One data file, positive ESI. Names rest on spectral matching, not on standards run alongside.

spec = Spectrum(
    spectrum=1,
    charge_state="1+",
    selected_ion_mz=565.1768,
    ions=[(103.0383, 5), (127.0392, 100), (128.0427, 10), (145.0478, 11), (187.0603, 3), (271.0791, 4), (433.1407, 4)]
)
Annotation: Likely formula C23H32O16 ([M+H]+, ion C23H33O16+). Confidence 0.97. It comes off at 187 s.
Ranked candidates for C23H32O16 [M+H]+: Cc1occc(=O)c1OC1OC(COC(=O)CC(C)(O)CC(=O)O)C(O)C(O)C1OC1OCC(O)(CO)C1O (0.44); other (0.56)
Peak assignments: 127.0392 C6H7O3+; 103.0383 C4H7O3+

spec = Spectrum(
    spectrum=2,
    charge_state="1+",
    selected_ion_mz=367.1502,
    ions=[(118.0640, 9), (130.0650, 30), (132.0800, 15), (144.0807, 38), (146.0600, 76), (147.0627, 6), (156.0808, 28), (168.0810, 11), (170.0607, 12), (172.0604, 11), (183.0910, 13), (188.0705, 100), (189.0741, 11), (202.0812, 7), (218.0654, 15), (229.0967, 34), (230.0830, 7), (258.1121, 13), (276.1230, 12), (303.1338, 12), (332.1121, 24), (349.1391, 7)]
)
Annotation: Level 2: 1-beta-D-Glucopyranosyl-L-tryptophan | C17H22N2O7 | [M+H]+ | NC(Cc1cn(C2OC(CO)C(O)C(O)C2O)c2ccccc12)C(=O)O. It comes off at 48 s.
Peak assignments: 332.1121 C17H18NO6+ (H2O + NH3 lost); 303.1338 C16H19N2O4+ (CH2O2 + H2O lost); 276.1230 C15H18NO4+ (C2H5NO3 lost); 258.1121 C15H16NO3+ (C2H7NO4 lost); 229.0967 C13H13N2O2+ (C4H10O5 lost); 218.0654 C8H12NO6+ (C9H11NO lost); 188.0705 C11H10NO2+ (C6H13NO5 lost); 183.0910 C12H11N2+ (C5H12O7 lost); 172.0604 C7H10NO4+ (C10H13NO3 lost); 170.0607 C11H8NO+ (C6H15NO6 lost); 168.0810 C12H10N+ (C5H13NO7 lost); 156.0808 C11H10N+; 146.0600 C9H8NO+; 144.0807 C10H10N+; 132.0800 C9H10N+; 130.0650 C9H8N+ indolylmethyl (quinolinium)

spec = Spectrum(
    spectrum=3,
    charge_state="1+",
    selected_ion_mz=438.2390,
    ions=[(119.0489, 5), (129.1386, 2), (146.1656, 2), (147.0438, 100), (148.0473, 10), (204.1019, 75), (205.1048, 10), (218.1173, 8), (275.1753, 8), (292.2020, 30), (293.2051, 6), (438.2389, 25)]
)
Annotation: Dicoumaroyl Spermidine, C25H31N3O4, [M+H]+, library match (level 2). SMILES O=C(C=Cc1ccc(O)cc1)NCCCCNCCCNC(=O)C=Cc1ccc(O)cc1. Compound class: Benzene and substituted derivatives. It comes off at 230 s.
Peak assignments: 438.2389 C25H32N3O4+ precursor; 292.2020 C16H26N3O2+ (C9H6O2 lost); 275.1753 C16H23N2O2+ (C9H9NO2 lost); 204.1019 C12H14NO2+ (*CCCNC(=O)C=Cc1ccc(O)cc1); 147.0438 C9H7O2+ coumaroyl acylium; 146.1656 C7H20N3+; 129.1386 C7H17N2+; 119.0489 C8H7O+ (*C=Cc1ccc(O)cc1)

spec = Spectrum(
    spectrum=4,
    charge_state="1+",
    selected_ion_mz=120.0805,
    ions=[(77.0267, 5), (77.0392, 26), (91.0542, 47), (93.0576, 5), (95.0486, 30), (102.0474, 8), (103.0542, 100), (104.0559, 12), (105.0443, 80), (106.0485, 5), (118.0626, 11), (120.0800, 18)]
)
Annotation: Composition C8H10N+; not identified further. Confidence 1.00. It comes off at 30 s.
Peak assignments: 120.0800 C8H10N+ precursor; 103.0542 C8H7+ (NH3 lost); 91.0542 C7H7+ (CH3N lost); 77.0392 C6H5+ (C2H5N lost)

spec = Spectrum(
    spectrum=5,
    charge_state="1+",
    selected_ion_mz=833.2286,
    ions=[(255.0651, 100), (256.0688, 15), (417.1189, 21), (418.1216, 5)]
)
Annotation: Composition C42H41O18+; not identified further. Confidence 0.96. It comes off at 210 s.
Ranked candidates for C21H20O9 [2M+H]+: Daidzin, O=c1c(-c2ccc(O)cc2)coc2cc(OC3OC(CO)C(O)C(O)C3O)ccc12 (0.30); O=c1cc(-c2ccccc2)oc2cc(OC3OC(CO)C(O)C(O)C3O)cc(O)c12 (0.11); Toringin, O=c1cc(-c2ccccc2)oc2cc(O)cc(OC3OC(CO)C(O)C(O)C3O)c12 (0.03); O=c1cc(-c2ccc(OC3OC(CO)C(O)C(O)C3O)c(O)c2)oc2ccccc12 (0.03); other (0.53)
Peak assignments: 417.1189 C21H21O9+; 255.0651 C15H11O4+

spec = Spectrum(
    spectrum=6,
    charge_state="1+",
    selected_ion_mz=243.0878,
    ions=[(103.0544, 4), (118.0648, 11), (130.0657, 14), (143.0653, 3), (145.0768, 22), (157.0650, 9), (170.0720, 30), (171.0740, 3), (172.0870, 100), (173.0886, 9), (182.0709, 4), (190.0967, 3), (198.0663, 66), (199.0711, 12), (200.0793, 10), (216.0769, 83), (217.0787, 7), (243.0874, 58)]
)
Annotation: C12H10N4O2, seen as [M+H]+. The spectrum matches lumichrome, Cc1cc2nc3nc(O)nc(O)c3nc2cc1C (MSI level 2). It comes off at 240 s.
Peak assignments: 243.0874 C12H11N4O2+ precursor; 216.0769 C11H10N3O2+ (HCN lost); 198.0663 C11H8N3O+ (CH3NO lost); 182.0709 C11H8N3+ (CH3NO2 lost); 172.0870 C10H10N3+ (C2HNO2 lost); 170.0720 C10H8N3+ (C2H3NO2 lost); 145.0768 C9H9N2+ (C3H2N2O2 lost); 130.0657 C9H8N+ (C3H3N3O2 lost); 118.0648 C8H8N+ (C4H3N3O2 lost); 103.0544 C8H7+ (C4H4N4O2 lost)

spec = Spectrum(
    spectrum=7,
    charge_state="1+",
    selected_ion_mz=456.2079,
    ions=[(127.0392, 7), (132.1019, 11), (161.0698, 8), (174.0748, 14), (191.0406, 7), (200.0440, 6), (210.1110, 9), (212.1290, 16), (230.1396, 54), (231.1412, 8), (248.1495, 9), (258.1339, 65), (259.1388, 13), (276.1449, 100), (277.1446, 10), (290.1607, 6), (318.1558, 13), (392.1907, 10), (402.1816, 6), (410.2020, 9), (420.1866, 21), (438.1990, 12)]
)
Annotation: Likely formula C18H33NO12 ([M+H]+, ion C18H34NO12+). Confidence 0.94. It comes off at 27 s.
Peak assignments: 438.1990 C18H32NO11+ (H2O lost); 420.1866 C18H30NO10+ (2 H2O lost); 410.2020 C17H32NO10+ (CH2O2 lost); 392.1907 C17H30NO9+ (CH2O2 + H2O lost); 318.1558 C14H24NO7+ (C4H10O5 lost); 290.1607 C13H24NO6+ (C5H10O6 lost); 277.1446 C16H21O4+ (C2H13NO8 lost); 276.1449 C12H22NO6+ (C6H12O6 lost); 258.1339 C12H20NO5+ (C6H14O7 lost); 248.1495 C11H22NO5+; 230.1396 C11H20NO4+; 212.1290 C11H18NO3+; 132.1019 C6H14NO2+; 127.0392 C6H7O3+

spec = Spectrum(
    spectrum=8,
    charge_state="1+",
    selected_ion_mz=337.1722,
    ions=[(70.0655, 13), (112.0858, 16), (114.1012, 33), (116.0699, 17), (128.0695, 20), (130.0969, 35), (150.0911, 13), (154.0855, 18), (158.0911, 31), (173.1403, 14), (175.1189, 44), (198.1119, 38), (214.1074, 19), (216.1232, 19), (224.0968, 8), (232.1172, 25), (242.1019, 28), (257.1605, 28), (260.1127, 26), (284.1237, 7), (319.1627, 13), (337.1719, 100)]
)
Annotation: Likely formula C12H24N4O7 ([M+H]+, ion C12H25N4O7+). Confidence 0.95. It comes off at 14 s.
Ranked candidates for C12H24N4O7 [M+H]+: N2-Fructopyranosylarginine, N=C(N)NCCCC(NCC1(O)OCC(O)C(O)C1O)C(=O)O (0.17); NC(N)=NCCCC(NC(C=O)C(O)C(O)C(O)CO)C(=O)O (in silico) (0.08); NC(N)=NCCCC(NC1C(O)OC(CO)C(O)C1O)C(=O)O (0.07); NC(N)=NCCCC(NCC(=O)C(O)C(O)C(O)CO)C(=O)O (0.06); other (0.62)
Peak assignments: 337.1719 C12H25N4O7+ precursor; 319.1627 C12H23N4O6+ (H2O lost); 284.1237 C12H18N3O5+ (2 H2O + NH3 lost); 260.1127 C11H18NO6+ (CH7N3O lost); 257.1605 C11H21N4O3+ (CH4O4 lost); 242.1019 C11H16NO5+ (CH9N3O2 lost); 232.1172 C10H18NO5+ (C2H7N3O2 lost); 216.1232 C10H18NO4+ (C2H7N3O3 lost); 214.1074 C10H16NO4+ (C2H9N3O3 lost); 198.1119 C10H16NO3+ (C2H9N3O4 lost); 175.1189 C6H15N4O2+ (C6H10O5 lost); 173.1403 C7H17N4O+ (C5H8O6 lost); 154.0855 C8H12NO2+ (C4H13N3O5 lost); 150.0911 C9H12NO+ (C3H13N3O6 lost); 130.0969 C5H12N3O+; 116.0699 C5H10NO2+; 70.0655 C4H8N+

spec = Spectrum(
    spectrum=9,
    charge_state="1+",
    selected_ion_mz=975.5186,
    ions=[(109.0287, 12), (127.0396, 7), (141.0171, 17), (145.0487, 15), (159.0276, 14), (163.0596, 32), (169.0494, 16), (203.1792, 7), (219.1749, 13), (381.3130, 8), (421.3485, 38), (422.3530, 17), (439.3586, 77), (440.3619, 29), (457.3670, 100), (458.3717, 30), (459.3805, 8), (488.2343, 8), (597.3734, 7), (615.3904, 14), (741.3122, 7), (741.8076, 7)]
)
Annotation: Likely formula C48H78O20 ([M+H]+, ion C48H79O20+). Confidence 0.96. It comes off at 322 s.
Peak assignments: 615.3904 C36H55O8+; 457.3670 C30H49O3+; 439.3586 C30H47O2+; 421.3485 C30H45O+; 381.3130 C27H41O+; 219.1749 C15H23O+; 203.1792 C15H23+; 169.0494 C8H9O4+; 163.0596 C6H11O5+; 145.0487 C6H9O4+; 127.0396 C6H7O3+; 109.0287 C6H5O2+

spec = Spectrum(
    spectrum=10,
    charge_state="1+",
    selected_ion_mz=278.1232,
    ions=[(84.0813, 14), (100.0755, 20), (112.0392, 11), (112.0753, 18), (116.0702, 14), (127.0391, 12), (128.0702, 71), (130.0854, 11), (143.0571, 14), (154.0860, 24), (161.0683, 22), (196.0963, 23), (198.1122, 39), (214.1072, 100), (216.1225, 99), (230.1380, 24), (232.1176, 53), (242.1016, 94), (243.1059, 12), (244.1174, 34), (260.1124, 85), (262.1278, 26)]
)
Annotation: Likely formula C11H19NO7 ([M+H]+, ion C11H20NO7+). Class: Carboxylic acids and derivatives. Confidence 0.97. It comes off at 19 s.
Ranked candidates for C11H19NO7 [M+H]+: O=C(CN1CCCC1C(=O)O)C(O)C(O)C(O)CO (0.25); O=C(O)C1CCCN1CC1(O)OCC(O)C(O)C1O (0.12); N-(1-Deoxy-1-fructosyl)proline, O=C(O)C1CCCN1CC1(O)OC(CO)C(O)C1O (0.07); O=C(O)C1CCCN1C1C(O)OC(CO)C(O)C1O (0.05); other (0.51)
Peak assignments: 260.1124 C11H18NO6+ (H2O lost); 242.1016 C11H16NO5+ (2 H2O lost); 232.1176 C10H18NO5+ (CH2O2 lost); 216.1225 C10H18NO4+ (CH2O3 lost); 214.1072 C10H16NO4+ (CH2O2 + H2O lost); 198.1122 C10H16NO3+ (CH4O4 lost); 196.0963 C10H14NO3+ (CH6O4 lost); 154.0860 C8H12NO2+ (C3H8O5 lost); 130.0854 C6H12NO2+ (C5H8O5 lost); 128.0702 C6H10NO2+ (C5H10O5 lost); 127.0391 C6H7O3+ (C5H13NO4 lost); 116.0702 C5H10NO2+ (C6H10O5 lost); 112.0753 C6H10NO+ (C5H10O6 lost); 112.0392 C5H6NO2+ (C6H14O5 lost); 100.0755 C5H10NO+ (C6H10O6 lost); 84.0813 C5H10N+ (C6H10O7 lost)

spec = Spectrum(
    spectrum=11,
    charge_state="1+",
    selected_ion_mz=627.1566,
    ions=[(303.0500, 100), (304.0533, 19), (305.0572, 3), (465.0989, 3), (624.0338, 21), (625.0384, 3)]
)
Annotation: Composition C27H31O17+; not identified further. Class: Flavonoids. Confidence 0.99. It comes off at 213 s.
Ranked candidates: Delphinidin 3,5-diglucoside, OCC1OC(Oc2cc3c(OC4OC(CO)C(O)C(O)C4O)cc(O)cc3[o+]c2-c2cc(O)c(O)c(O)c2)C(O)C(O)C1O as [M]+ (0.18); q-Gal-glu, O=c1c(OC2OC(CO)C(O)C(O)C2O)c(-c2ccc(O)c(O)c2)oc2cc(OC3OC(CO)C(O)C(O)C3O)cc(O)c12 as [M+H]+ (0.08); other (0.74)
Peak assignments: 303.0500 C15H11O7+

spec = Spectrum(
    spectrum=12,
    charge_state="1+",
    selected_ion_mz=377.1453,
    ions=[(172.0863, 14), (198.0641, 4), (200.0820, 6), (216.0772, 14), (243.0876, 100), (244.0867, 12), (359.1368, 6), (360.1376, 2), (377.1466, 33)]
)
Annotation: C17H20N4O6, seen as [M+H]+. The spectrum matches Riboflavin, Cc1cc2nc3c(=O)[nH]c(=O)nc-3n(CC(O)C(O)C(O)CO)c2cc1C (MSI level 2). Class: Organoheterocyclic compounds / Pteridines and derivatives. It comes off at 196 s.
Peak assignments: 377.1466 C17H21N4O6+ precursor; 359.1368 C17H19N4O5+ (H2O lost); 200.0820 C11H10N3O+ (C6H11NO5 lost); 172.0863 C10H10N3+

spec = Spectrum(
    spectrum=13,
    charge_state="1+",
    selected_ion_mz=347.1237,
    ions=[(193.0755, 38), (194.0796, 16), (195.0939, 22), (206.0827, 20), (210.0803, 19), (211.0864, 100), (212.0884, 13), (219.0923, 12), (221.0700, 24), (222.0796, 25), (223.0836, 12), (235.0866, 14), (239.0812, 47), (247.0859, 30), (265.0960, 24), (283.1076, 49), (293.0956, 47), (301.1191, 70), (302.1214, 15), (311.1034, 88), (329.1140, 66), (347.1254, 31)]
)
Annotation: Likely formula C17H18N2O6 ([M+H]+, ion C17H19N2O6+). Confidence 0.99. It comes off at 167 s.
Ranked candidates for C17H18N2O6 [M+H]+: O=C(O)c1cc2c([nH]c3ccccc32)c(C(O)CC(O)C(O)CO)n1 (in silico) (0.14); other (0.86)
Peak assignments: 347.1254 C17H19N2O6+ precursor; 329.1140 C17H17N2O5+ (H2O lost); 311.1034 C17H15N2O4+ (2 H2O lost); 301.1191 C16H17N2O4+ (CH2O2 lost); 283.1076 C16H15N2O3+ (CH2O2 + H2O lost); 265.0960 C16H13N2O2+ (CH6O4 lost); 247.0859 C16H11N2O+ (CH8O5 lost); 239.0812 C14H11N2O2+ (C3H8O4 lost); 235.0866 C15H11N2O+ (C2H8O5 lost); 222.0796 C14H10N2O+•; 221.0700 C14H9N2O+ (C3H10O5 lost); 219.0923 C15H11N2+ (C2H8O6 lost); 211.0864 C13H11N2O+ (C4H8O5 lost); 206.0827 C14H10N2+•; 193.0755 C13H9N2+ (C4H10O6 lost)

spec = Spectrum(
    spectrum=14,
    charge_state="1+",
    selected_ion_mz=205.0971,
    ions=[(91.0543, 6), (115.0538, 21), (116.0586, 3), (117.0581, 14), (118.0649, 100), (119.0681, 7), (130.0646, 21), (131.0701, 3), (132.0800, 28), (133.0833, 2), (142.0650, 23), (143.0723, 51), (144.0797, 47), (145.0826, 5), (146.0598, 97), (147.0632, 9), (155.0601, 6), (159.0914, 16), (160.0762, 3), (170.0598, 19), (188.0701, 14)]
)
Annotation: Neutral formula C11H12N2O2 ([M+H]+); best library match Tryptophan, SMILES NC(Cc1c[nH]c2ccccc12)C(=O)O. Compound class: Organoheterocyclic compounds / Indoles and derivatives. It comes off at 53 s.
Peak assignments: 188.0701 C11H10NO2+ (NH3 lost); 170.0598 C11H8NO+ (H2O + NH3 lost); 159.0914 C10H11N2+ tryptophan immonium; 146.0598 C9H8NO+ (C2H5NO lost); 143.0723 C10H9N+•; 142.0650 C10H8N+ (CH5NO2 lost); 132.0800 C9H10N+ (*Cc1c[nH]c2ccccc12); 130.0646 C9H8N+ indolylmethyl (quinolinium); 118.0649 C8H8N+ (*c1c[nH]c2ccccc12); 117.0581 C8H7N+•; 115.0538 C9H7+ (C2H6N2O2 lost); 91.0543 C7H7+ (C4H6N2O2 lost)

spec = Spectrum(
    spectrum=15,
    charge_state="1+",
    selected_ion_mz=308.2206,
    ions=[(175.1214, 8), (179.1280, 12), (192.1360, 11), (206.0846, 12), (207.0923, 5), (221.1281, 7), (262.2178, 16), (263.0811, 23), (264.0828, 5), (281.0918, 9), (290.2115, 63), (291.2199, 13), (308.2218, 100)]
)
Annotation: Likely formula C18H29NO3 ([M+H]+, ion C18H30NO3+). Confidence 0.97. It comes off at 284 s.
Ranked candidates for C18H29NO3 [M+H]+: CCCCCc1nc(CCCCCCCC(=O)O)ccc1O (in silico) (0.07); 1-hydroxy-12-(5-hydroxy-6-methylpyridin-2-yl)dodecan-6-one, Cc1nc(CCCCCCC(=O)CCCCCO)ccc1O (0.04); other (0.89)
Peak assignments: 308.2218 C18H30NO3+ precursor; 291.2199 C18H29NO2+•; 290.2115 C18H28NO2+ (H2O lost); 262.2178 C17H28NO+ (CH2O2 lost)

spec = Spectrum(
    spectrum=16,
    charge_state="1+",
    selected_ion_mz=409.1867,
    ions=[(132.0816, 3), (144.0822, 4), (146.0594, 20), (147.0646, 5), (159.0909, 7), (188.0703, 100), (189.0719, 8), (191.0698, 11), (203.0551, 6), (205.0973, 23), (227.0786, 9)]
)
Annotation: Composition C22H25N4O4+; not identified further. Class: Indoles and derivatives. Confidence 0.99. It comes off at 59 s.
Ranked candidates for C11H12N2O2 [2M+H]+: Tryptophan, NC(Cc1c[nH]c2ccccc12)C(=O)O (0.30); other (0.70)
Peak assignments: 227.0786 C8H11N4O4+ (C14H14 lost); 205.0973 C11H13N2O2+; 191.0698 C11H11O3+; 188.0703 C11H10NO2+; 159.0909 C10H11N2+; 146.0594 C9H8NO+

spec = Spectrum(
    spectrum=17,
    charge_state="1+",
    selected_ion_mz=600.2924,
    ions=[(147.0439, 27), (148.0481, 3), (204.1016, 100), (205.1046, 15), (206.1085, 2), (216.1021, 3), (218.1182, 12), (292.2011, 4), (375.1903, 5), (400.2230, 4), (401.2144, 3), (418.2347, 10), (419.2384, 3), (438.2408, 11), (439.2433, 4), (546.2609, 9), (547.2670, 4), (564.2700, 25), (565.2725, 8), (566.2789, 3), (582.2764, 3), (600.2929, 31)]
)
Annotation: Likely formula C31H41N3O9 ([M+H]+, ion C31H42N3O9+). Confidence 0.91. It comes off at 223 s.
Peak assignments: 600.2929 C31H42N3O9+ precursor; 564.2700 C31H38N3O7+ (2 H2O lost); 546.2609 C31H36N3O6+ (3 H2O lost); 418.2347 C22H32N3O5+ (C9H10O4 lost); 400.2230 C22H30N3O4+; 375.1903 C20H27N2O5+; 218.1182 C13H16NO2+; 204.1016 C12H14NO2+; 147.0439 C9H7O2+

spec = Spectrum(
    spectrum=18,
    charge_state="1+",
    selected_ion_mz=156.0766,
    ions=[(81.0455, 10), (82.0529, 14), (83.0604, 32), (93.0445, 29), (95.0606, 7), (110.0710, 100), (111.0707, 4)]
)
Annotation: Putatively histidine (C6H9N3O2, [M+H]+): NC(Cc1cnc[nH]1)C(=O)O A positional isomer or stereoisomer could give the same spectrum. (Organic acids and derivatives > Carboxylic acids and derivatives). It comes off at 14 s.
Peak assignments: 110.0710 C5H8N3+ histidine immonium; 95.0606 C5H7N2+ (CH3NO2 lost); 93.0445 C5H5N2+ (CH5NO2 lost); 83.0604 C4H7N2+ (*Cc1cnc[nH]1); 81.0455 C4H5N2+ (*Cc1cnc[nH]1)

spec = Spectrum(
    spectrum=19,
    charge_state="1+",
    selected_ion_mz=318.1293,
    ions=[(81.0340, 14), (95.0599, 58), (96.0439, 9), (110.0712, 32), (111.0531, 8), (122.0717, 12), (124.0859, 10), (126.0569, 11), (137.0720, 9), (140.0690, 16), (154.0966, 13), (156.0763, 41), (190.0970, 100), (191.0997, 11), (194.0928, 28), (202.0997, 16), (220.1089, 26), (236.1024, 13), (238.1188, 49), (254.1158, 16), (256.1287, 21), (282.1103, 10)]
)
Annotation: Likely formula C12H19N3O7 ([M+H]+, ion C12H20N3O7+). Class: Carboxylic acids and derivatives. Confidence 0.95. It comes off at 14 s.
Ranked candidates for C12H19N3O7 [M+H]+: <small>D</small>-Fructose-<small>L</small>-histidine, O=C(O)C(Cc1cnc[nH]1)NCC(=O)C(O)C(O)C(O)CO (0.20); N-(1-Deoxy-1-fructosyl)histidine, O=C(O)C(Cc1c[nH]cn1)NCC1(O)OC(CO)C(O)C1O (0.12); O=C(O)C(Cc1cnc[nH]1)NCC1(O)OCC(O)C(O)C1O (0.05); other (0.63)
Peak assignments: 256.1287 C11H18N3O4+ (CH2O3 lost); 238.1188 C11H16N3O3+ (CH4O4 lost); 236.1024 C11H14N3O3+ (CH6O4 lost); 220.1089 C11H14N3O2+ (CH6O5 lost); 194.0928 C9H12N3O2+ (C3H8O5 lost); 190.0970 C10H12N3O+ (C2H8O6 lost); 156.0763 C6H10N3O2+ (C6H10O5 lost); 154.0966 C7H12N3O+ (C5H8O6 lost); 124.0859 C6H10N3+ (C6H10O7 lost); 122.0717 C6H8N3+ (C6H12O7 lost); 110.0712 C5H8N3+; 96.0439 C5H6NO+; 95.0599 C5H7N2+; 81.0340 C5H5O+

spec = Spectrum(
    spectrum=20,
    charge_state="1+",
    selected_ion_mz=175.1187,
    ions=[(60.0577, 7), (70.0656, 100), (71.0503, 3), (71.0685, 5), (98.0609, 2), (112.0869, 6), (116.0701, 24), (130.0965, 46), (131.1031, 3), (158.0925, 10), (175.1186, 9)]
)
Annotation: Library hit: Arginine; C6H14N4O2; [M+H]+; N=C(N)NCCCC(N)C(=O)O. It comes off at 14 s.
Peak assignments: 175.1186 C6H15N4O2+ precursor; 158.0925 C6H12N3O2+ (NH3 lost); 130.0965 C5H12N3O+ (CH3NO lost); 116.0701 C5H10NO2+ (*CCCC(N)C(=O)O); 112.0869 C5H10N3+ (CH5NO2 lost); 70.0656 C4H8N+ (C2H7N3O2 lost)

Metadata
Source given for the study: food metagenome
Acquired on: maXis
Preparation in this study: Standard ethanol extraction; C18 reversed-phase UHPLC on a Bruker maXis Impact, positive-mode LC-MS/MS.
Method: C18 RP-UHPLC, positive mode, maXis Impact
Material: Nekton recovering supplement for insect eating birds
Extract: ethanol
Data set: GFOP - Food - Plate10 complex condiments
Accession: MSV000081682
